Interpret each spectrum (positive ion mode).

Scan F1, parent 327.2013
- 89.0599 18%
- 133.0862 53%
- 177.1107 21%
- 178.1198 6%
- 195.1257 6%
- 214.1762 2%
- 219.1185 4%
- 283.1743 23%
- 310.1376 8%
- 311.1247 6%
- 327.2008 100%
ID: C14H30O8, seen as [M+H]+; assigned to heptaethylene glycol, OCCOCCOCCOCCOCCOCCOCCO. Likely class: Organooxygen compounds. Elutes at 2.3 min.
Chance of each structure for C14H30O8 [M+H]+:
  heptaethylene glycol, OCCOCCOCCOCCOCCOCCOCCO 91%
  none of these 9%
Fragment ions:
  89.0599 = C4H9O2+ (piece *CCOCCO)
  133.0862 = C6H13O3+ (piece *CCOCCOCCO)
  177.1107 = C8H17O4+ (piece *CCOCCOCCOCCO)
  283.1743 = C12H27O7+ (loss of C2H4O)
  327.2008 = C14H31O8+ (precursor)

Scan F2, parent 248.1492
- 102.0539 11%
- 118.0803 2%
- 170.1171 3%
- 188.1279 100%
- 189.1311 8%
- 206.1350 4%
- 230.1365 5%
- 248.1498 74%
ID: Composition C11H22NO5+; not identified further. Elutes at 2.4 min.
Fragment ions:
  102.0539 = C4H8NO2+
  188.1279 = C9H18NO3+ (loss of C2H4O2)
  230.1365 = C11H20NO4+ (loss of H2O)
  248.1498 = C11H22NO5+ (precursor)

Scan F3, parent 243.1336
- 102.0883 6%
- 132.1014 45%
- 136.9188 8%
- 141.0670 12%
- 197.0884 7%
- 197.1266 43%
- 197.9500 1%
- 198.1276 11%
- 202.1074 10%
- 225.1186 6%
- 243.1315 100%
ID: Composition C11H19N2O4+; not identified further. Likely class: Carboxylic acids and derivatives. Elutes at 2.4 min.
Chance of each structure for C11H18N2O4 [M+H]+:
  Pyroglutamylleucine, CC(C)CC(NC(=O)C1CCC(=O)N1)C(=O)O 25%
  none of these 75%
Fragment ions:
  132.1014 = C6H14NO2+
  141.0670 = C6H9N2O2+
  197.1266 = C10H17N2O2+ (loss of CH2O2)
  202.1074 = C9H16NO4+ (loss of C2H3N)
  243.1315 = C11H19N2O4+ (precursor)

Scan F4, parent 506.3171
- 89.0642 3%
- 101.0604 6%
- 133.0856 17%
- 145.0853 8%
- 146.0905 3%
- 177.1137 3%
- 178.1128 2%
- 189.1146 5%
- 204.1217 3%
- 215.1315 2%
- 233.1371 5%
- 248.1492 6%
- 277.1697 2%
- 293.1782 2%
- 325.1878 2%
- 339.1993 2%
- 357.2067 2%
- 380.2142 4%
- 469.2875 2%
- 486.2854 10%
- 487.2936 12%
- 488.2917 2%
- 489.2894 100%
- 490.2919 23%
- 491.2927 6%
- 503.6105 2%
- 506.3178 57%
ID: C21H48NO12+; most likely C21H44O12 as [M+NH4]+. No structure assigned. Likely class: Glycerolipids. Elutes at 2.6 min.
Chance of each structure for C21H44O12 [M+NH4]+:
  OCCOCCOCCOCCOCCOCC(O)COCCOCCOCCOCCO (in silico) 8%
  OCCOCCOCCOCCOCCOCCOCC(O)COCCOCCOCCO (in silico) 5%
  none of these 87%
Fragment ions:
  101.0604 = C5H9O2+
  133.0856 = C6H13O3+
  145.0853 = C7H13O3+
  233.1371 = C11H21O5+
  248.1492 = C11H22NO5+
  489.2894 = C21H45O12+ (loss of NH3)
  506.3178 = C21H48NO12+ (precursor)

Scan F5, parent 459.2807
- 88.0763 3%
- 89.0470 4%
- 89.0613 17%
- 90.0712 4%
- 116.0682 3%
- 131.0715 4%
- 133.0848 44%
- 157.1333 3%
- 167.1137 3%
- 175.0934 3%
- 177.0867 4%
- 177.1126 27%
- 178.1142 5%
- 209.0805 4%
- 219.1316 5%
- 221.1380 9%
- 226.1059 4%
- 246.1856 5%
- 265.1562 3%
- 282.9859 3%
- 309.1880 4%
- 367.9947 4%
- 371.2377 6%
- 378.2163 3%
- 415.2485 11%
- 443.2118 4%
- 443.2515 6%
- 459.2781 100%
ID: Composition C20H43O11+; not identified further. Likely class: Organooxygen compounds. Elutes at 2.7 min.
Fragment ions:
  89.0613 = C4H9O2+
  131.0715 = C6H11O3+
  133.0848 = C6H13O3+
  177.1126 = C8H17O4+
  209.0805 = C11H13O4+
  221.1380 = C10H21O5+
  309.1880 = C14H29O7+
  415.2485 = C18H39O10+ (loss of C2H4O)
  443.2515 = C19H39O11+ (loss of CH4)
  459.2781 = C20H43O11+ (precursor)

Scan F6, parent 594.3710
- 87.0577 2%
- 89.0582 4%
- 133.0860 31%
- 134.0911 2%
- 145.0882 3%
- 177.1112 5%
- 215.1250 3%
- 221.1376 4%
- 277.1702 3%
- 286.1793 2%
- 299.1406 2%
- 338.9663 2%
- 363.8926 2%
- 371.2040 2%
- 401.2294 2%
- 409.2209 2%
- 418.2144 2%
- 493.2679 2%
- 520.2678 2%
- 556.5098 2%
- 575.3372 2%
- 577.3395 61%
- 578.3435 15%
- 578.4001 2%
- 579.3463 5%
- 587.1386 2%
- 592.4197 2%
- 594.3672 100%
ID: C25H56NO14+; most likely C25H52O14 as [M+NH4]+. No structure assigned. Likely class: Glycerolipids. Elutes at 2.7 min.
Chance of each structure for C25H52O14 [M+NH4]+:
  OCCOCCOCCOCCOCCOCCOCC(O)COCCOCCOCCOCCOCCO (in silico) 6%
  OCCOCCOCCOCCOCCOCCOCCOCC(O)COCCOCCOCCOCCO (in silico) 4%
  none of these 90%
Fragment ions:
  89.0582 = C4H9O2+
  133.0860 = C6H13O3+
  177.1112 = C8H17O4+
  215.1250 = C11H19O4+
  221.1376 = C10H21O5+
  577.3395 = C25H53O14+ (loss of NH3)
  594.3672 = C25H56NO14+ (precursor)

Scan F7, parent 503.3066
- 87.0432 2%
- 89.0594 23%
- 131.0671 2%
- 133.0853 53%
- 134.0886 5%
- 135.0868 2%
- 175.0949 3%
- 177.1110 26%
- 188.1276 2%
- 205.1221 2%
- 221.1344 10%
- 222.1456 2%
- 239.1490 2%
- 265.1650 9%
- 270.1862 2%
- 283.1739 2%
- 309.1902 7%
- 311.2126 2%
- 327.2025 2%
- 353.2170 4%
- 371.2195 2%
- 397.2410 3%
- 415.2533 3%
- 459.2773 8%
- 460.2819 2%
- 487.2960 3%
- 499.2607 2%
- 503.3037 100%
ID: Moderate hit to undecaethylene glycol, OCCOCCOCCOCCOCCOCCOCCOCCOCCOCCOCCO; C22H46O12 as [M+H]+. The formula is firmer than the structure. (Organooxygen compounds). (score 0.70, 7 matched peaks). Elutes at 2.8 min.
Fragment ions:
  87.0432 = C4H7O2+
  89.0594 = C4H9O2+
  133.0853 = C6H13O3+
  175.0949 = C8H15O4+
  177.1110 = C8H17O4+
  239.1490 = C10H23O6+
  265.1650 = C12H25O6+
  283.1739 = C12H27O7+
  327.2025 = C14H31O8+
  503.3037 = C22H47O12+ (precursor)

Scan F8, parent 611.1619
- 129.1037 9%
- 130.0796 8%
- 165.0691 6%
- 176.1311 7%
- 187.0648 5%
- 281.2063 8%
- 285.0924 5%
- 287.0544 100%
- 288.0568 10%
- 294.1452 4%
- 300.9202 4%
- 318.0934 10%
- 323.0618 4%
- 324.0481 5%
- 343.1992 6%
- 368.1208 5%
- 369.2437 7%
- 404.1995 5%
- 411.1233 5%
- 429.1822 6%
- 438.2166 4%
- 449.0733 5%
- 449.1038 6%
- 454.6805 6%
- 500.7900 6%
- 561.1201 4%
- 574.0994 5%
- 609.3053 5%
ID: Composition C27H31O16+; not identified further. Likely class: Flavonoids. Elutes at 2.8 min.
Fragment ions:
  165.0691 = C13H9+
  285.0924 = C20H13O2+
  287.0544 = C15H11O6+
  323.0618 = C11H15O11+
  449.0733 = C20H17O12+
  449.1038 = C21H21O11+
  561.1201 = C26H25O14+ (loss of CH6O2)

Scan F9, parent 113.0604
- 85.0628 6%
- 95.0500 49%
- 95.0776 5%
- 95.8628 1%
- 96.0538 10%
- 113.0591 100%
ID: C6H9O2+; most likely C6H8O2 as [M+H]+. No structure assigned. Elutes at 2.9 min.
Chance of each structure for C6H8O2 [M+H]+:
  2-Hydroxy-3-methyl-2-cyclopenten-1-one, CC1=C(O)C(=O)CC1 16%
  1,2-Cyclohexanedione, O=C1CCCCC1=O 11%
  Parasorbic acid, CC1CC=CC(=O)O1 6%
  3-hydroxycyclohex-2-enone, O=C1C=C(O)CCC1 4%
  none of these 63%
Fragment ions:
  85.0628 = C5H9O+ (loss of CO)
  95.0500 = C6H7O+ (loss of H2O)
  113.0591 = C6H9O2+ (precursor)

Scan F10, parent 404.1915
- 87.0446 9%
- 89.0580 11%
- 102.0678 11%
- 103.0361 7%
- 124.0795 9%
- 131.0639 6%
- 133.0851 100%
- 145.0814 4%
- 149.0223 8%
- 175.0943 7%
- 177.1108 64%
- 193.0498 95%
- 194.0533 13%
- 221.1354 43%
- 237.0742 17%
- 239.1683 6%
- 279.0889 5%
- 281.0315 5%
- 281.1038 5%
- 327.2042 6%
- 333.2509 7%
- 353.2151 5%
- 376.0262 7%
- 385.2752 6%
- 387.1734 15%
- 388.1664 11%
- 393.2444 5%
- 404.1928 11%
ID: C18H30NO9+; most likely C18H26O9 as [M+NH4]+. No structure assigned. Likely class: Benzene and substituted derivatives. Elutes at 3.2 min.
Chance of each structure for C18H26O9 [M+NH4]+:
  O=C(O)c1ccccc1C(=O)OCCOCCOCCOCCOCCO (in silico) 13%
  none of these 87%
Fragment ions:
  87.0446 = C4H7O2+
  89.0580 = C4H9O2+
  133.0851 = C6H13O3+
  149.0223 = C8H5O3+
  175.0943 = C8H15O4+
  177.1108 = C8H17O4+
  193.0498 = C10H9O4+
  404.1928 = C18H30NO9+ (precursor)

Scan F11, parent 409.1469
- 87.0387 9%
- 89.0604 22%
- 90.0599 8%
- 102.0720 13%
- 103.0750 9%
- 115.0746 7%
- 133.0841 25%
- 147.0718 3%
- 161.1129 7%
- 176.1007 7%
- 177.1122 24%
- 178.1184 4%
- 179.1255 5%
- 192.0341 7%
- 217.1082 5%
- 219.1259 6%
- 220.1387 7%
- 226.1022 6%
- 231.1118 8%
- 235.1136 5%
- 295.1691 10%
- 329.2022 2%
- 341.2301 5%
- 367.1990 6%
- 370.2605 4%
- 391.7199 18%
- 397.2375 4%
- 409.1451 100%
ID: C18H26NaO9+; most likely C18H26O9 as [M+Na]+. No structure assigned. Likely class: Benzene and substituted derivatives. This ion alone may not settle the call. Elutes at 3.2 min.
Fragment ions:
  89.0604 = C4H9O2+
  103.0750 = C5H11O2+
  115.0746 = C6H11O2+
  133.0841 = C6H13O3+
  177.1122 = C8H17O4+
  179.1255 = C8H19O4+
  217.1082 = C10H17O5+
  235.1136 = C17H15O+
  409.1451 = C18H26NaO9+ (precursor)

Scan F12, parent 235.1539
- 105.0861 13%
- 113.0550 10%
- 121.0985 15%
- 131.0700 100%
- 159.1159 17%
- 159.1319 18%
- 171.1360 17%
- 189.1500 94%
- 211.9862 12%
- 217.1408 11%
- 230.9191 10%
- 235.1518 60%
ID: C11H23O5+; most likely C11H22O5 as [M+H]+. No structure assigned. Elutes at 3.4 min.
Fragment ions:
  131.0700 = C6H11O3+
  171.1360 = C10H19O2+ (loss of CH2O2 + H2O)
  189.1500 = C10H21O3+ (loss of CH2O2)
  217.1408 = C11H21O4+ (loss of H2O)
  235.1518 = C11H23O5+ (precursor)

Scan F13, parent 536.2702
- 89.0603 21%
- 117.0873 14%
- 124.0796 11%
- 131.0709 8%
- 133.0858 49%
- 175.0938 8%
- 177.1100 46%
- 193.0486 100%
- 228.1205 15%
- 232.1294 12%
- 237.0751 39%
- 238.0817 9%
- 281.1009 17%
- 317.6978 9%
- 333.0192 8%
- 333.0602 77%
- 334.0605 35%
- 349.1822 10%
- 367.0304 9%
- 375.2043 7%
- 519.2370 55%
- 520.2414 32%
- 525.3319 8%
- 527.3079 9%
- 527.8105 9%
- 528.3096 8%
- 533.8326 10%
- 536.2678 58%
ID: Composition C24H42NO12+; not identified further. Likely class: Benzene and substituted derivatives. Elutes at 3.5 min.
Fragment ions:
  89.0603 = C4H9O2+
  131.0709 = C6H11O3+
  133.0858 = C6H13O3+
  177.1100 = C8H17O4+
  193.0486 = C10H9O4+
  228.1205 = C11H18NO4+
  237.0751 = C12H13O5+
  281.1009 = C14H17O6+
  349.1822 = C16H29O8+
  519.2370 = C24H39O12+ (loss of NH3)
  520.2414 = C23H38NO12+ (loss of CH4)
  536.2678 = C24H42NO12+ (precursor)

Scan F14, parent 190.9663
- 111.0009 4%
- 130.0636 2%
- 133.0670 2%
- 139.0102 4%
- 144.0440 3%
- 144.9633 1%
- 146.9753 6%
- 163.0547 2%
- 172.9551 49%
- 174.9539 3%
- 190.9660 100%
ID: C7H5Cl2O2+; most likely C7H4Cl2O2 as [M+H]+. No structure assigned. Likely class: Benzene and substituted derivatives. Elutes at 4.0 min.
Chance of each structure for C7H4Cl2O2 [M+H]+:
  2,4-Dichlorobenzoic acid, O=C(O)c1ccc(Cl)cc1Cl 31%
  2,6-dichlorobenzoic acid, O=C(O)c1c(Cl)cccc1Cl 12%
  2,5-dichlorobenzoic acid, O=C(O)c1cc(Cl)ccc1Cl 5%
  none of these 52%
Fragment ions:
  111.0009 = C6H4Cl+ (loss of CHClO2)
  146.9753 = C6H5Cl2+ (loss of CO2)
  172.9551 = C7H3Cl2O+ (loss of H2O)
  190.9660 = C7H5Cl2O2+ (precursor)

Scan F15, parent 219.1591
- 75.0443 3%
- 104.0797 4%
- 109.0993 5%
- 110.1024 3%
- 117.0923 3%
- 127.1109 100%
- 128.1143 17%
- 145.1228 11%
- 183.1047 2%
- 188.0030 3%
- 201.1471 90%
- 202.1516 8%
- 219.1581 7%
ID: C11H22O4, [M+H]+: MG 8:0 or an isomer (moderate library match). Compound class: monoacylglycerol. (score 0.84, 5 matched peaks). Elutes at 4.2 min.
Fragment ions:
  75.0443 = C3H7O2+
  109.0993 = C8H13+
  127.1109 = C8H15O+ (loss of C3H8O3)
  145.1228 = C8H17O2+ (loss of C3H6O2)
  201.1471 = C11H21O3+ (loss of H2O)
  219.1581 = C11H23O4+ (precursor)

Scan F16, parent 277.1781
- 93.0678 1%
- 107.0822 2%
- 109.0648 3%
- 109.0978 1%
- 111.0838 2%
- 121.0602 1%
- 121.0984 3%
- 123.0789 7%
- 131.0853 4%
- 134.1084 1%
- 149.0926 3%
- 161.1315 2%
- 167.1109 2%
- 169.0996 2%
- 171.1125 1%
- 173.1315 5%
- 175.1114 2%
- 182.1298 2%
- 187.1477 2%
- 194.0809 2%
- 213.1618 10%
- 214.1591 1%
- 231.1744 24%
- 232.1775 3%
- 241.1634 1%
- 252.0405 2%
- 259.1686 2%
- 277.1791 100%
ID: C17H25O3+; most likely C17H24O3 as [M+H]+. No structure assigned. Elutes at 4.3 min.
Chance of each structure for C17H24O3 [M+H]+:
  13-Keto-8(14)-Podocarpen-18-oic acid, CC1(C(=O)O)CCCC2(C)C3CCC(=O)C=C3CCC12 52%
  CC(C)=C1CC(C)(C(=O)O)C23CCCC12CC(=O)CC3 7%
  CC1(C(=O)O)CCC2C(CCC3=CC(=O)CCC32C)C1 3%
  none of these 38%
Fragment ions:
  109.0648 = C7H9O+
  123.0789 = C8H11O+
  131.0853 = C10H11+
  161.1315 = C12H17+
  173.1315 = C13H17+
  175.1114 = C12H15O+
  187.1477 = C14H19+ (loss of C3H6O3)
  213.1618 = C16H21+ (loss of CH2O2 + H2O)
  231.1744 = C16H23O+ (loss of CH2O2)
  259.1686 = C17H23O2+ (loss of H2O)
  277.1791 = C17H25O3+ (precursor)

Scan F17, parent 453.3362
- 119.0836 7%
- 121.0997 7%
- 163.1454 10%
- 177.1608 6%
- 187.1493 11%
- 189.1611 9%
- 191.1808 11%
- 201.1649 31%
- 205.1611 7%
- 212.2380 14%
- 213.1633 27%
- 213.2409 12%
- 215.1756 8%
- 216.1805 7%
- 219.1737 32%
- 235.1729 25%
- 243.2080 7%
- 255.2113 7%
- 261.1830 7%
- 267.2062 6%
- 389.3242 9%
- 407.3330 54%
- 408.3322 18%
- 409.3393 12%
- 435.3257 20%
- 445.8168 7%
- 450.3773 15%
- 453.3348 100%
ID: Composition C30H45O3+; not identified further. Elutes at 5.0 min.
Chance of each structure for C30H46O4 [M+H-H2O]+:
  Sculponeatic acid, CC1(C)C=C(CO)C2(C)C1CCC1(C)C2CC=C2C3C(O)C(C)(C)CCC3(C(=O)O)CCC21C 15%
  Hyptadienic acid, CC1CCC2(C(=O)O)CCC3(C)C(=CCC4C5(C)C(CO)=CC(C)(C)C5CCC43C)C2C1(C)O 9%
  none of these 76%
Fragment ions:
  119.0836 = C9H11+
  121.0997 = C9H13+
  187.1493 = C14H19+
  191.1808 = C14H23+
  201.1649 = C15H21+
  213.1633 = C16H21+
  219.1737 = C15H23O+
  243.2080 = C18H27+
  255.2113 = C19H27+
  261.1830 = C17H25O2+
  389.3242 = C29H41+ (loss of CH2O2 + H2O)
  407.3330 = C29H43O+ (loss of CH2O2)
  435.3257 = C30H43O2+ (loss of H2O)
  453.3348 = C30H45O3+ (precursor)

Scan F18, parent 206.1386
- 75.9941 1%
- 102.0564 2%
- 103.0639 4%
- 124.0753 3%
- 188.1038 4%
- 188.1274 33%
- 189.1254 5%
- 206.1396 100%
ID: C9H20NO4+; most likely C9H19NO4 as [M+H]+. No structure assigned. Elutes at 5.1 min.
Chance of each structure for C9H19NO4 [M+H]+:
  Dexpanthenol, CC(C)(CO)C(O)C(=O)NCCCO 30%
  CC(NCCCCCC(=O)O)C(O)O 19%
  CCCC(O)C1NC(CO)C(O)C1O 10%
  6-(2,3-dihydroxypropylamino)hexanoic acid, O=C(O)CCCCCNCC(O)CO 3%
  none of these 38%
Fragment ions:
  102.0564 = C4H8NO2+
  124.0753 = C7H10NO+ (loss of C2H10O3)
  188.1274 = C9H18NO3+ (loss of H2O)
  206.1396 = C9H20NO4+ (precursor)

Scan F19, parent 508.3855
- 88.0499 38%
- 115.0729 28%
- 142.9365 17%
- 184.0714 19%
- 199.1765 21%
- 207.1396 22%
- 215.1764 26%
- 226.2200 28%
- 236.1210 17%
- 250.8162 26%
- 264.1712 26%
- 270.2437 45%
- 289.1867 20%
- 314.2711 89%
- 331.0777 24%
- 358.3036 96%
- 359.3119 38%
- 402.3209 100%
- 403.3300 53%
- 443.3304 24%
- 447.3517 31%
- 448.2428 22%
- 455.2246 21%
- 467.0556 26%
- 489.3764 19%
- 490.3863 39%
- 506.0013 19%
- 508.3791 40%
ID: Not annotated. Elutes at 5.4 min.

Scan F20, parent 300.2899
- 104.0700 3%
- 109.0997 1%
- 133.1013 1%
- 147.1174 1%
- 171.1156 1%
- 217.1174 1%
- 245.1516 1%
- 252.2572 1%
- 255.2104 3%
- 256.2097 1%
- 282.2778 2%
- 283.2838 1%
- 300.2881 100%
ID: Composition C18H38NO2+; not identified further. Elutes at 5.4 min.
Chance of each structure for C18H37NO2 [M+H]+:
  3-dehydro-sphinganine, CCCCCCCCCCCCCCCC(=O)C(N)CO 13%
  none of these 87%
Fragment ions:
  104.0700 = C4H10NO2+
  109.0997 = C8H13+
  133.1013 = C10H13+
  147.1174 = C11H15+
  282.2778 = C18H36NO+ (loss of H2O)
  300.2881 = C18H38NO2+ (precursor)

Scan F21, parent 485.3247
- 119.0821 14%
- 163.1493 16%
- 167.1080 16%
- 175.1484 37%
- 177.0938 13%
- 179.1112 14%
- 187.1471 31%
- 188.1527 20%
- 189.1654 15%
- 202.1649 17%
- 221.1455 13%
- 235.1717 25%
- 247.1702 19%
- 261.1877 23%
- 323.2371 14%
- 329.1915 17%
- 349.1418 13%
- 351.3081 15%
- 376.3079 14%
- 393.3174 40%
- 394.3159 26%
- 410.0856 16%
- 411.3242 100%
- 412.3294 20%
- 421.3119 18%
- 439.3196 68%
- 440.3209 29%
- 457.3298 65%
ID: Composition C30H45O5+; not identified further. Elutes at 5.5 min.
Fragment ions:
  163.1493 = C12H19+
  167.1080 = C10H15O2+
  175.1484 = C13H19+
  187.1471 = C14H19+
  189.1654 = C14H21+
  235.1717 = C15H23O2+
  247.1702 = C16H23O2+
  323.2371 = C23H31O+
  351.3081 = C26H39+
  393.3174 = C28H41O+ (loss of C2H4O4)
  411.3242 = C28H43O2+ (loss of C2H2O3)
  421.3119 = C29H41O2+ (loss of CH2O2 + H2O)
  439.3196 = C29H43O3+ (loss of CH2O2)
  457.3298 = C29H45O4+ (loss of CO)

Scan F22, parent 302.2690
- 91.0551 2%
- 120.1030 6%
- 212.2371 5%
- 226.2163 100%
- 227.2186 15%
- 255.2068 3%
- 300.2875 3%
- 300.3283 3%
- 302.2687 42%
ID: C17H36NO3+; most likely C17H35NO3 as [M+H]+. No structure assigned. Likely class: Fatty Acyls. Elutes at 5.6 min.
Fragment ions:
  120.1030 = C5H14NO2+
  212.2371 = C14H30N+ (loss of C3H6O3)
  226.2163 = C14H28NO+ (loss of C3H8O2)
  302.2687 = C17H36NO3+ (precursor)

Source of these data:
Organism: Homo sapiens
Acquired on: maXis
Preparation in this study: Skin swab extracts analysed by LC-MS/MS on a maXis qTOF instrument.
Sample metadata: material: skin swab extract
Dataset: skin swabs
